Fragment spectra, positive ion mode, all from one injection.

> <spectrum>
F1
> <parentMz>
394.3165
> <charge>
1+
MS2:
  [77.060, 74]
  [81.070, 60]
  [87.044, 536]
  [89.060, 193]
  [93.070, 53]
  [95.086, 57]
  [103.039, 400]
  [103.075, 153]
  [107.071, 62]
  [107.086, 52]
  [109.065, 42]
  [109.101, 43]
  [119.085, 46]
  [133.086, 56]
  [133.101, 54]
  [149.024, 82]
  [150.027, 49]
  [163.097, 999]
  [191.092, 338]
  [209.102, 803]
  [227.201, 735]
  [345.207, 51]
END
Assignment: Likely formula C20H40O6 ([M+NH4]+, ion C20H44NO6+). (p = 0.93). Observed at 10.5 min.
Chance of each structure for C20H40O6 [M+NH4]+: CCCCCCCCCCCCOC(=O)COCCOCCOCCO (in silico) (0.10); 2-[2-[2-(2-dodecoxyethoxy)ethoxy]ethoxy]acetic acid, CCCCCCCCCCCCOCCOCCOCCOCC(=O)O (0.04); none of these (0.86)
Peak assignments: 209.102 C8H17O6+; 191.092 C8H15O5+; 163.097 C7H15O4+; 133.101 C10H13+; 133.086 C6H13O3+; 119.085 C9H11+; 109.101 C8H13+; 109.065 C7H9O+; 107.086 C8H11+; 107.071 C4H11O3+; 103.075 C5H11O2+; 103.039 C4H7O3+; 95.086 C7H11+; 93.070 C7H9+; 89.060 C4H9O2+; 87.044 C4H7O2+; 81.070 C6H9+; 77.060 C3H9O2+

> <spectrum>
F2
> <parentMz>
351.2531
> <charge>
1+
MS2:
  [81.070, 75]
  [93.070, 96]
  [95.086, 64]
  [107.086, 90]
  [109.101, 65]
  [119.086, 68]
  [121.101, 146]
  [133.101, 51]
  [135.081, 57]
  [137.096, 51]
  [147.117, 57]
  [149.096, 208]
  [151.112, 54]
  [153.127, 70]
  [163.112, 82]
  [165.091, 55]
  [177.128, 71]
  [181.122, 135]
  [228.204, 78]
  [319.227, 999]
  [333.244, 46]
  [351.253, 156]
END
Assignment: Likely formula C21H34O4 ([M+H]+, ion C21H35O4+). (p = 0.74). Observed at 10.5 min.
Peak assignments: 351.253 C21H35O4+ (precursor); 333.244 C21H33O3+ loss of H2O; 319.227 C20H31O3+ loss of CH4O; 181.122 C11H17O2+; 177.128 C12H17O+; 165.091 C10H13O2+; 163.112 C11H15O+; 153.127 C10H17O+; 151.112 C10H15O+; 149.096 C10H13O+; 147.117 C11H15+; 137.096 C9H13O+; 135.081 C9H11O+; 133.101 C10H13+; 121.101 C9H13+; 119.086 C9H11+; 109.101 C8H13+; 107.086 C8H11+; 95.086 C7H11+; 93.070 C7H9+; 81.070 C6H9+

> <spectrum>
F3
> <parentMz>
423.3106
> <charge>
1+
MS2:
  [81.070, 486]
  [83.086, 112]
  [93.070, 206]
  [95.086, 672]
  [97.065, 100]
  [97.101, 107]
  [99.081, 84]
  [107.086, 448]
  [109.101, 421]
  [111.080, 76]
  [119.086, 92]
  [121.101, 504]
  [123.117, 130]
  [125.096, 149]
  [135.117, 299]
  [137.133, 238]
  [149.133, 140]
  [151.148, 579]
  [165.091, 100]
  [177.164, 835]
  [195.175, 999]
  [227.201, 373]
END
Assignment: Composition C25H43O5+; not identified further. (p = 0.99). Observed at 10.6 min.
Peak assignments: 227.201 C14H27O2+; 195.175 C13H23O+; 177.164 C13H21+; 165.091 C10H13O2+; 151.148 C11H19+; 149.133 C11H17+; 137.133 C10H17+; 135.117 C10H15+; 125.096 C8H13O+; 123.117 C9H15+; 121.101 C9H13+; 119.086 C9H11+; 111.080 C7H11O+; 109.101 C8H13+; 107.086 C8H11+; 99.081 C6H11O+; 97.101 C7H13+; 97.065 C6H9O+; 95.086 C7H11+; 93.070 C7H9+; 83.086 C6H11+; 81.070 C6H9+

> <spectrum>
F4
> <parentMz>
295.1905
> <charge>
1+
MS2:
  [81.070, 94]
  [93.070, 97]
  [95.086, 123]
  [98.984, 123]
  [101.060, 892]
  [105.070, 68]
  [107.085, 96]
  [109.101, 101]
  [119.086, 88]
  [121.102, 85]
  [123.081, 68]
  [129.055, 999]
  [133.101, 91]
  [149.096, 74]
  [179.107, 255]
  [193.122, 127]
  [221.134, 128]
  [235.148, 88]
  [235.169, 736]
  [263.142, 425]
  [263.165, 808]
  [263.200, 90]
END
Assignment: Likely formula C17H26O4 ([M+H]+, ion C17H27O4+). (p = 0.93). Observed at 10.6 min.
Peak assignments: 263.165 C16H23O3+ loss of CH4O; 235.169 C15H23O2+ loss of C2H4O2; 193.122 C12H17O2+; 179.107 C11H15O2+; 149.096 C10H13O+; 133.101 C10H13+; 129.055 C6H9O3+; 123.081 C8H11O+; 121.102 C9H13+; 119.086 C9H11+; 109.101 C8H13+; 107.085 C8H11+; 105.070 C8H9+; 101.060 C5H9O2+; 95.086 C7H11+; 93.070 C7H9+; 81.070 C6H9+

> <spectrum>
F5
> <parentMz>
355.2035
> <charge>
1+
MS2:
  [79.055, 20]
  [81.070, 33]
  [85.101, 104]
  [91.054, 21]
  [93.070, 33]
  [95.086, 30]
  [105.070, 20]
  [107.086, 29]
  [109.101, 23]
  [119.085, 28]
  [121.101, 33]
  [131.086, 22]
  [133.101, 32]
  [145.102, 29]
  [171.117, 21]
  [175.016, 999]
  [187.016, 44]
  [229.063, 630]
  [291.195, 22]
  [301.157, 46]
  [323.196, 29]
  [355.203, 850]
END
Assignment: Likely formula C19H31O4P ([M+H]+, ion C19H32O4P+). Class: Organic phosphoric acids and derivatives. (p = 0.92). Observed at 10.7 min.
Peak assignments: 355.203 C19H32O4P+ (precursor); 301.157 C15H26O4P+ loss of C4H6; 229.063 C10H14O4P+; 187.016 C7H8O4P+; 175.016 C6H8O4P+; 85.101 C6H13+

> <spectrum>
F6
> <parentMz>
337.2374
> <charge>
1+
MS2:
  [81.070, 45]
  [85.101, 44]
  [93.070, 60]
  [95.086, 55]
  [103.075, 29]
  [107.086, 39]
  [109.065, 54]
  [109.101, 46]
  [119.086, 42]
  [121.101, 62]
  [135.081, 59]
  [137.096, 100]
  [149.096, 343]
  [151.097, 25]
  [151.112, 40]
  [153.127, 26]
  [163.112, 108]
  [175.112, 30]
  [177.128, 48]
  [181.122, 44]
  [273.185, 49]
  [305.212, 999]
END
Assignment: Composition C20H33O4+; not identified further. (p = 1.00). Observed at 10.8 min.
Peak assignments: 305.212 C19H29O3+ loss of CH4O; 273.185 C18H25O2+ loss of C2H8O2; 181.122 C11H17O2+; 177.128 C12H17O+; 163.112 C11H15O+; 151.112 C10H15O+; 149.096 C10H13O+; 137.096 C9H13O+; 135.081 C9H11O+; 121.101 C9H13+; 119.086 C9H11+; 109.101 C8H13+; 109.065 C7H9O+; 95.086 C7H11+; 93.070 C7H9+; 85.101 C6H13+; 81.070 C6H9+

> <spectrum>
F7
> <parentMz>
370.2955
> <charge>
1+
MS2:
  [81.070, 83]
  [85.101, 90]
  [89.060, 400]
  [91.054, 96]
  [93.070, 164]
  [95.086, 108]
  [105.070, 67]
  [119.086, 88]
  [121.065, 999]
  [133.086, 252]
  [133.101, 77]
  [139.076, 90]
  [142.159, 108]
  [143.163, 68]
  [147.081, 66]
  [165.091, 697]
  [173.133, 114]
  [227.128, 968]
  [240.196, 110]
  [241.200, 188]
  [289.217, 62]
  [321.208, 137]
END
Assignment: Composition C21H40NO4+; not identified further. Class: Phenol ethers. (p = 1.00). Observed at 10.7 min.
Peak assignments: 289.217 C19H29O2+ loss of C2H11NO2; 240.196 C14H26NO2+; 227.128 C12H19O4+; 173.133 C13H17+; 165.091 C10H13O2+; 147.081 C10H11O+; 139.076 C8H11O2+; 133.101 C10H13+; 121.065 C8H9O+; 119.086 C9H11+; 105.070 C8H9+; 95.086 C7H11+; 93.070 C7H9+; 91.054 C7H7+; 85.101 C6H13+; 81.070 C6H9+

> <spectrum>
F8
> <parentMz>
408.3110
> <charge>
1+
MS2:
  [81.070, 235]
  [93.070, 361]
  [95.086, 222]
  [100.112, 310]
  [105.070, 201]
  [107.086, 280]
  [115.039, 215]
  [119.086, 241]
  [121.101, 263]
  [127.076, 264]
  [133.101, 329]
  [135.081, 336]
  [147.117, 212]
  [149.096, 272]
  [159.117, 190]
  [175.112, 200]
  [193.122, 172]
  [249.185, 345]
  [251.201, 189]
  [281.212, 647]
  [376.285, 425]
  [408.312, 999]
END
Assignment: Composition C24H42NO4+; not identified further. (p = 1.00). Observed at 10.6 min.
Peak assignments: 408.312 C24H42NO4+ (precursor); 376.285 C23H38NO3+ loss of CH4O; 281.212 C17H29O3+; 251.201 C16H27O2+; 249.185 C16H25O2+; 193.122 C12H17O2+; 175.112 C12H15O+; 159.117 C12H15+; 149.096 C10H13O+; 147.117 C11H15+; 135.081 C9H11O+; 133.101 C10H13+; 127.076 C7H11O2+; 121.101 C9H13+; 119.086 C9H11+; 115.039 C5H7O3+; 107.086 C8H11+; 105.070 C8H9+; 100.112 C6H14N+; 95.086 C7H11+; 93.070 C7H9+; 81.070 C6H9+

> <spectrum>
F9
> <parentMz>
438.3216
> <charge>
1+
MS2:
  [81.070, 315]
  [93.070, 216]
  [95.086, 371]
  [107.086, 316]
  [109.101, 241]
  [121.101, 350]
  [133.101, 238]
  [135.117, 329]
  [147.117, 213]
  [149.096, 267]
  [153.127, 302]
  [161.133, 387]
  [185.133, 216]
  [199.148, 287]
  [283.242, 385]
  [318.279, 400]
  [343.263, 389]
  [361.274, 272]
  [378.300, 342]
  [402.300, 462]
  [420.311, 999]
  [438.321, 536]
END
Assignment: Composition C25H44NO5+; not identified further. (p = 0.99). Observed at 10.7 min.
Peak assignments: 438.321 C25H44NO5+ (precursor); 420.311 C25H42NO4+ loss of H2O; 402.300 C25H40NO3+ loss of 2 H2O; 378.300 C23H40NO3+ loss of C2H4O2; 361.274 C23H37O3+ loss of C2H7NO2; 343.263 C23H35O2+ loss of C2H9NO3; 318.279 C21H36NO+; 199.148 C15H19+; 185.133 C14H17+; 161.133 C12H17+; 153.127 C10H17O+; 149.096 C10H13O+; 147.117 C11H15+; 135.117 C10H15+; 133.101 C10H13+; 121.101 C9H13+; 109.101 C8H13+; 107.086 C8H11+; 95.086 C7H11+; 93.070 C7H9+; 81.070 C6H9+

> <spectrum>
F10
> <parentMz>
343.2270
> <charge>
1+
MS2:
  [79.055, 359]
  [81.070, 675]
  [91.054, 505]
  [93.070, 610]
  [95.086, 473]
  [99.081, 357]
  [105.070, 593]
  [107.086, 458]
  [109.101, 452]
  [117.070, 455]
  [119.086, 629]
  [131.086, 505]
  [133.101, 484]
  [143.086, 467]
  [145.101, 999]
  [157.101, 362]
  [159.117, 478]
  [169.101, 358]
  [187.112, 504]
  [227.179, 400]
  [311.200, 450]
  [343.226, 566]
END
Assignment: Composition C22H31O3+; not identified further. (p = 1.00). Observed at 10.8 min.
Peak assignments: 343.226 C22H31O3+ (precursor); 311.200 C21H27O2+ loss of CH4O; 227.179 C17H23+; 187.112 C13H15O+; 169.101 C13H13+; 159.117 C12H15+; 157.101 C12H13+; 145.101 C11H13+; 143.086 C11H11+; 133.101 C10H13+; 131.086 C10H11+; 119.086 C9H11+; 117.070 C9H9+; 109.101 C8H13+; 107.086 C8H11+; 105.070 C8H9+; 99.081 C6H11O+; 95.086 C7H11+; 93.070 C7H9+; 91.054 C7H7+; 81.070 C6H9+; 79.055 C6H7+

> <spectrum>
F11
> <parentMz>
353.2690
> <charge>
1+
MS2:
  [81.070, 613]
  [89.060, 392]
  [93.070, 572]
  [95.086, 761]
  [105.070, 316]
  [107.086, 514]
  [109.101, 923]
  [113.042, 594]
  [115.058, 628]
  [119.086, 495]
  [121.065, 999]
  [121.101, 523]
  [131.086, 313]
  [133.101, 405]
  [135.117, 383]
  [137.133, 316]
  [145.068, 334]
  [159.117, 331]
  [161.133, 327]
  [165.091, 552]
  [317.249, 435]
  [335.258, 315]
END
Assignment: Composition C21H37O4+; not identified further. (p = 1.00). Observed at 10.7 min.
Peak assignments: 335.258 C21H35O3+ loss of H2O; 317.249 C21H33O2+ loss of 2 H2O; 165.091 C10H13O2+; 161.133 C12H17+; 159.117 C12H15+; 137.133 C10H17+; 135.117 C10H15+; 133.101 C10H13+; 131.086 C10H11+; 121.101 C9H13+; 121.065 C8H9O+; 119.086 C9H11+; 109.101 C8H13+; 107.086 C8H11+; 105.070 C8H9+; 95.086 C7H11+; 93.070 C7H9+; 81.070 C6H9+

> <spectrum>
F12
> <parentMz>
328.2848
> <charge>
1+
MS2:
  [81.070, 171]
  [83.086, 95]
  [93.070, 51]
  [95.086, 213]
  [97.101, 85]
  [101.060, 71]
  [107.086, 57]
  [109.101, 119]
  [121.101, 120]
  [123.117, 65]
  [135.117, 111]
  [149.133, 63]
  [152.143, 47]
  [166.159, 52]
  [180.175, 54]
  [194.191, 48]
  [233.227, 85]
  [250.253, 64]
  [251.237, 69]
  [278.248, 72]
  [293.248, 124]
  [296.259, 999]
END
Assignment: Likely formula C19H37NO3 ([M+H]+, ion C19H38NO3+). (p = 0.75). Observed at 10.6 min.
Peak assignments: 296.259 C18H34NO2+ loss of CH4O; 293.248 C19H33O2+ loss of H2O + NH3; 278.248 C18H32NO+ loss of CH6O2; 251.237 C17H31O+ loss of C2H7NO2; 250.253 C17H32N+ loss of C2H6O3; 233.227 C17H29+ loss of C2H9NO3; 194.191 C13H24N+; 180.175 C12H22N+; 166.159 C11H20N+; 152.143 C10H18N+; 149.133 C11H17+; 135.117 C10H15+; 123.117 C9H15+; 121.101 C9H13+; 109.101 C8H13+; 107.086 C8H11+; 101.060 C5H9O2+; 97.101 C7H13+; 95.086 C7H11+; 93.070 C7H9+; 83.086 C6H11+; 81.070 C6H9+

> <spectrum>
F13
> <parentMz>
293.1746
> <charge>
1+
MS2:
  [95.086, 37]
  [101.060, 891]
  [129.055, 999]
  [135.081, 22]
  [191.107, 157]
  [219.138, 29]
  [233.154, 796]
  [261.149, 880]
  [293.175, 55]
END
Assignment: Likely formula C17H24O4 ([M+H]+, ion C17H25O4+). (p = 1.00). Observed at 10.5 min.
Chance of each structure for C17H24O4 [M+H]+: COC(=O)CCCC(=O)c1cc(C(C)C)c(OC)cc1C (0.11); methyl 5-(4-ethoxy-2,3,6-trimethylphenyl)-5-oxopentanoate, CCOc1cc(C)c(C(=O)CCCC(=O)OC)c(C)c1C (0.06); none of these (0.83)
Peak assignments: 293.175 C17H25O4+ (precursor); 261.149 C16H21O3+ loss of CH4O; 233.154 C15H21O2+ loss of C2H4O2; 191.107 C12H15O2+; 129.055 C6H9O3+; 101.060 C5H9O2+

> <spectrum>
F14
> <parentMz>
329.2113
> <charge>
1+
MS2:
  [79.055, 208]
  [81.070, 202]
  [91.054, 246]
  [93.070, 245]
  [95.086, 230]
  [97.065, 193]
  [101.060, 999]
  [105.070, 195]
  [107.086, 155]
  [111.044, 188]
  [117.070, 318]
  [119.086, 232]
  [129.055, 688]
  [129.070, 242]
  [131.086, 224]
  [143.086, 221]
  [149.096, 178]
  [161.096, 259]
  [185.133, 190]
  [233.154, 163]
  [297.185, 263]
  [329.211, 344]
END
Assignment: Composition C21H29O3+; not identified further. (p = 1.00). Observed at 10.7 min.
Peak assignments: 329.211 C21H29O3+ (precursor); 297.185 C20H25O2+ loss of CH4O; 233.154 C15H21O2+ loss of C6H8O; 185.133 C14H17+; 161.096 C11H13O+; 149.096 C10H13O+; 143.086 C11H11+; 131.086 C10H11+; 129.070 C10H9+; 129.055 C6H9O3+; 119.086 C9H11+; 117.070 C9H9+; 111.044 C6H7O2+; 107.086 C8H11+; 105.070 C8H9+; 101.060 C5H9O2+; 97.065 C6H9O+; 95.086 C7H11+; 93.070 C7H9+; 91.054 C7H7+; 81.070 C6H9+; 79.055 C6H7+

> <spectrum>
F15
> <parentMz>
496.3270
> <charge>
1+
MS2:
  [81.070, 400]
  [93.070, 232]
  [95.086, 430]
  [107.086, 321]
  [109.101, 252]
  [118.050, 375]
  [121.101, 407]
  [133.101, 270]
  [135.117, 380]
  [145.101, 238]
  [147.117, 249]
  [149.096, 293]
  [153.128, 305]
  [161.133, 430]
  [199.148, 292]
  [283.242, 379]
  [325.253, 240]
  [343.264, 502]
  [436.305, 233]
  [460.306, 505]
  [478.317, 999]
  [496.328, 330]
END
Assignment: Composition C27H46NO7+; not identified further. (p = 0.98). Observed at 10.7 min.
Peak assignments: 496.328 C27H46NO7+ (precursor); 478.317 C27H44NO6+ loss of H2O; 460.306 C27H42NO5+ loss of 2 H2O; 436.305 C25H42NO5+ loss of C2H4O2; 343.264 C23H35O2+; 283.242 C21H31+; 199.148 C15H19+; 161.133 C12H17+; 153.128 C10H17O+; 149.096 C10H13O+; 147.117 C11H15+; 145.101 C11H13+; 135.117 C10H15+; 133.101 C10H13+; 121.101 C9H13+; 118.050 C4H8NO3+; 109.101 C8H13+; 107.086 C8H11+; 95.086 C7H11+; 93.070 C7H9+; 81.070 C6H9+

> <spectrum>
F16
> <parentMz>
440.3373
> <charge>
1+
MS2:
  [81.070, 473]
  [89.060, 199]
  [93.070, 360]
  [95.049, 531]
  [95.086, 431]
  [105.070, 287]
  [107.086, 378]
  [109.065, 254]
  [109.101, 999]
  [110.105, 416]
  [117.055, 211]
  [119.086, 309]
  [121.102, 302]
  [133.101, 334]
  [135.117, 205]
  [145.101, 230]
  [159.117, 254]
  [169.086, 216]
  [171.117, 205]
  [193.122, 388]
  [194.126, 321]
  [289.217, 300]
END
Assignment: Likely formula C25H42O5 ([M+NH4]+, ion C25H46NO5+). (p = 0.95). Observed at 10.7 min.
Peak assignments: 193.122 C12H17O2+; 171.117 C13H15+; 169.086 C9H13O3+; 159.117 C12H15+; 145.101 C11H13+; 135.117 C10H15+; 133.101 C10H13+; 121.102 C9H13+; 119.086 C9H11+; 117.055 C5H9O3+; 109.101 C8H13+; 109.065 C7H9O+; 107.086 C8H11+; 105.070 C8H9+; 95.086 C7H11+; 95.049 C6H7O+; 93.070 C7H9+; 81.070 C6H9+

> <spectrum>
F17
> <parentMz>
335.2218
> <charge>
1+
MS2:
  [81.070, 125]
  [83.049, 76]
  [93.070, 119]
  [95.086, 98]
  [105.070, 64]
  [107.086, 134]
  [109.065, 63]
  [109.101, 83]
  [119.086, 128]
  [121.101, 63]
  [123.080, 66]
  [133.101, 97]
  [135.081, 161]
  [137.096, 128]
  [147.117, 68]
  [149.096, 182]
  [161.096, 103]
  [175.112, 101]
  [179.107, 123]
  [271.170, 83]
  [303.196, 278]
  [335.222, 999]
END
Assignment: Composition C20H31O4+; not identified further. (p = 1.00). Observed at 10.7 min.
Peak assignments: 335.222 C20H31O4+ (precursor); 303.196 C19H27O3+ loss of CH4O; 271.170 C18H23O2+ loss of C2H8O2; 179.107 C11H15O2+; 175.112 C12H15O+; 161.096 C11H13O+; 149.096 C10H13O+; 147.117 C11H15+; 137.096 C9H13O+; 135.081 C9H11O+; 133.101 C10H13+; 123.080 C8H11O+; 121.101 C9H13+; 119.086 C9H11+; 109.101 C8H13+; 109.065 C7H9O+; 107.086 C8H11+; 105.070 C8H9+; 95.086 C7H11+; 93.070 C7H9+; 83.049 C5H7O+; 81.070 C6H9+

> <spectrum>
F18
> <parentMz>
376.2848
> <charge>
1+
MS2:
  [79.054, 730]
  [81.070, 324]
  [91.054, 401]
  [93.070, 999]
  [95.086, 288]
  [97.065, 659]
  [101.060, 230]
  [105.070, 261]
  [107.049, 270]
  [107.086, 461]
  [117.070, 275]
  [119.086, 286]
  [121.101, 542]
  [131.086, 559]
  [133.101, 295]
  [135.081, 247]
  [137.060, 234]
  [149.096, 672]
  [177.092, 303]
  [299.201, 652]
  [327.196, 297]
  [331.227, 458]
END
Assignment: Composition C23H38NO3+; not identified further. (p = 0.99). Observed at 10.7 min.
Peak assignments: 331.227 C21H31O3+ loss of C2H7N; 299.201 C20H27O2+ loss of C3H11NO; 177.092 C11H13O2+; 149.096 C10H13O+; 137.060 C8H9O2+; 135.081 C9H11O+; 133.101 C10H13+; 131.086 C10H11+; 121.101 C9H13+; 119.086 C9H11+; 117.070 C9H9+; 107.086 C8H11+; 107.049 C7H7O+; 105.070 C8H9+; 101.060 C5H9O2+; 97.065 C6H9O+; 95.086 C7H11+; 93.070 C7H9+; 91.054 C7H7+; 81.070 C6H9+; 79.054 C6H7+

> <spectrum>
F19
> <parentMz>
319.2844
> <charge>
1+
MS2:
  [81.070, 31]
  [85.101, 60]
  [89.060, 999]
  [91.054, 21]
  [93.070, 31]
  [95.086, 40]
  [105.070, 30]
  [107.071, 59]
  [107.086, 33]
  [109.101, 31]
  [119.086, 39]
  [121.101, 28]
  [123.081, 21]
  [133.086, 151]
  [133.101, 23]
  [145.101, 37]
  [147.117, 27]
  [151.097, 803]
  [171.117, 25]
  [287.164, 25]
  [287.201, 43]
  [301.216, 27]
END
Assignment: [M+H]+ of C18H38O4. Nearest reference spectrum Triethylene Glycol Monododecyl Ether, CCCCCCCCCCCCOCCOCCOCCO; the fit is partial, so an isomer is as likely. The spectrum does not place double bonds or branches. Observed at 10.5 min.
Peak assignments: 151.097 C6H15O4+; 107.071 C4H11O3+; 85.101 C6H13+

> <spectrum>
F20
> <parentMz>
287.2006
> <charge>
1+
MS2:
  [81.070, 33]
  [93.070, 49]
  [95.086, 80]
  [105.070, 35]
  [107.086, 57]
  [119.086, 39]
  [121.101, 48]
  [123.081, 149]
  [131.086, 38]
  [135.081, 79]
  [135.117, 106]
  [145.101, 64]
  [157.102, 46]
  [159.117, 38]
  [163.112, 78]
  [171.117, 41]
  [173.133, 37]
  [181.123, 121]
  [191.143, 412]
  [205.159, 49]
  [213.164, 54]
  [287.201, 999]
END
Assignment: Composition C19H27O2+; not identified further. (p = 1.00). Observed at 10.8 min.
Peak assignments: 287.201 C19H27O2+ (precursor); 213.164 C16H21+ loss of C3H6O2; 205.159 C14H21O+ loss of C5H6O; 191.143 C13H19O+ loss of C6H8O; 181.123 C11H17O2+; 173.133 C13H17+; 171.117 C13H15+; 163.112 C11H15O+; 159.117 C12H15+; 157.102 C12H13+; 145.101 C11H13+; 135.117 C10H15+; 135.081 C9H11O+; 131.086 C10H11+; 123.081 C8H11O+; 121.101 C9H13+; 119.086 C9H11+; 107.086 C8H11+; 105.070 C8H9+; 95.086 C7H11+; 93.070 C7H9+; 81.070 C6H9+

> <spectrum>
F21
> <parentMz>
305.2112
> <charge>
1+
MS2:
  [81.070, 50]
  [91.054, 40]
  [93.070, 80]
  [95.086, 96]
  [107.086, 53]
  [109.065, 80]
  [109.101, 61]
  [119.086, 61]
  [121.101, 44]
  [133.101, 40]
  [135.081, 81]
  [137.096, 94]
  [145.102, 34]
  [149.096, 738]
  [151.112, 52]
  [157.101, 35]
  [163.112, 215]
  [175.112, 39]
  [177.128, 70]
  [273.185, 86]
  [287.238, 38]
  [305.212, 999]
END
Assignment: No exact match. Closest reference: FA 18:3;O ([M+H-H2O]+ 277.2162), shifted by +27.9949 (+CO). That gives C19H29O3+. The link is tentative. Observed at 10.7 min.
Peak assignments: 305.212 C19H29O3+ (precursor); 177.128 C12H17O+; 175.112 C12H15O+; 163.112 C11H15O+; 151.112 C10H15O+; 149.096 C10H13O+; 145.102 C11H13+; 137.096 C9H13O+; 135.081 C9H11O+; 133.101 C10H13+; 121.101 C9H13+; 119.086 C9H11+; 109.101 C8H13+; 109.065 C7H9O+; 107.086 C8H11+; 95.086 C7H11+; 93.070 C7H9+; 91.054 C7H7+; 81.070 C6H9+

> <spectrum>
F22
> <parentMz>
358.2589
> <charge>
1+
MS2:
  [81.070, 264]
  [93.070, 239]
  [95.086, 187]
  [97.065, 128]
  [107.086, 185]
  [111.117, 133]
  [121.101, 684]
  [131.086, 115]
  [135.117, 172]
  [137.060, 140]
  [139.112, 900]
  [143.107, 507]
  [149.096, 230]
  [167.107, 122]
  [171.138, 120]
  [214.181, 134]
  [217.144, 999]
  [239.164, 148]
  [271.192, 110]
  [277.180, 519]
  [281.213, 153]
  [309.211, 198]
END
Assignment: Composition C19H36NO5+; not identified further. (p = 0.91). Observed at 10.5 min.
Peak assignments: 277.180 C17H25O3+ loss of C2H11NO2; 239.164 C14H23O3+; 217.144 C11H21O4+; 214.181 C12H24NO2+; 171.138 C10H19O2+; 167.107 C10H15O2+; 149.096 C10H13O+; 143.107 C8H15O2+; 139.112 C9H15O+; 137.060 C8H9O2+; 135.117 C10H15+; 131.086 C10H11+; 121.101 C9H13+; 111.117 C8H15+; 107.086 C8H11+; 97.065 C6H9O+; 95.086 C7H11+; 93.070 C7H9+; 81.070 C6H9+

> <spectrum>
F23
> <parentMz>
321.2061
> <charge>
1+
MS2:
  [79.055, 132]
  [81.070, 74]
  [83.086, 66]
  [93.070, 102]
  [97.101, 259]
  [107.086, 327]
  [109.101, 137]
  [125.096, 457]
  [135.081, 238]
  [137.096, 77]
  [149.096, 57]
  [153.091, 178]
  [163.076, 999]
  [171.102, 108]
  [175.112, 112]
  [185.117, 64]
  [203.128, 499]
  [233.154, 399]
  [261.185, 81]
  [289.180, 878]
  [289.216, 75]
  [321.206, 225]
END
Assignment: Likely formula C19H28O4 ([M+H]+, ion C19H29O4+). (p = 0.98). Observed at 10.8 min.
Peak assignments: 321.206 C19H29O4+ (precursor); 289.180 C18H25O3+ loss of CH4O; 261.185 C17H25O2+ loss of C2H4O2; 233.154 C15H21O2+ loss of C4H8O2; 203.128 C10H19O4+; 185.117 C10H17O3+; 175.112 C12H15O+; 171.102 C9H15O3+; 163.076 C10H11O2+; 153.091 C9H13O2+; 149.096 C10H13O+; 137.096 C9H13O+; 135.081 C9H11O+; 125.096 C8H13O+; 109.101 C8H13+; 107.086 C8H11+; 97.101 C7H13+; 93.070 C7H9+; 83.086 C6H11+; 81.070 C6H9+; 79.055 C6H7+

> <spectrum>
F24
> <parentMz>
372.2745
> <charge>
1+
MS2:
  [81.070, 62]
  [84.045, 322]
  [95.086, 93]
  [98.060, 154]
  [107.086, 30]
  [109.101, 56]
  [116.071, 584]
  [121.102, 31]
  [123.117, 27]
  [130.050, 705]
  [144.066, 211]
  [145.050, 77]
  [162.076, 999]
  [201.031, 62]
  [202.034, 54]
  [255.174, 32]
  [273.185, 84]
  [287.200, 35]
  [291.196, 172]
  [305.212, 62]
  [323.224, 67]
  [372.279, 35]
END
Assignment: Likely formula C20H37NO5 ([M+H]+, ion C20H38NO5+). Class: Carboxylic acids and derivatives. (p = 1.00). Observed at 10.5 min.
Peak assignments: 305.212 C19H29O3+ loss of CH9NO2; 291.196 C18H27O3+ loss of C2H11NO2; 273.185 C18H25O2+ loss of C2H13NO3; 162.076 C6H12NO4+; 145.050 C6H9O4+; 144.066 C6H10NO3+; 130.050 C5H8NO3+; 116.071 C5H10NO2+; 109.101 C8H13+; 98.060 C5H8NO+; 95.086 C7H11+; 84.045 C4H6NO+; 81.070 C6H9+

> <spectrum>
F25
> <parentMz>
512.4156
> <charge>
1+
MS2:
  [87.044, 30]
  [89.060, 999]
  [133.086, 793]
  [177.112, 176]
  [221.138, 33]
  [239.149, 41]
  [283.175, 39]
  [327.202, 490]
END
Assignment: Likely formula C26H54O8 ([M+NH4]+, ion C26H58NO8+). Class: Organooxygen compounds. (p = 0.96). Observed at 10.5 min.
Chance of each structure for C26H54O8 [M+NH4]+: Dodecylheptaglycol, CCCCCCCCCCCCOCCOCCOCCOCCOCCOCCOCCO (0.30); CCCCCCCCCCC(C)OCCOCCOCCOCCOCCOCCOCCO (in silico) (0.05); none of these (0.65)
Peak assignments: 327.202 C14H31O8+; 239.149 C10H23O6+; 177.112 C8H17O4+; 133.086 C6H13O3+; 89.060 C4H9O2+

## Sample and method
Source given for the study: Ocean Environmental Samples
Mass spectrometer: Q Exactive
This injection: method: Q Exactive
Study: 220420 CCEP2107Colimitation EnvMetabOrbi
Keywords: Ocean
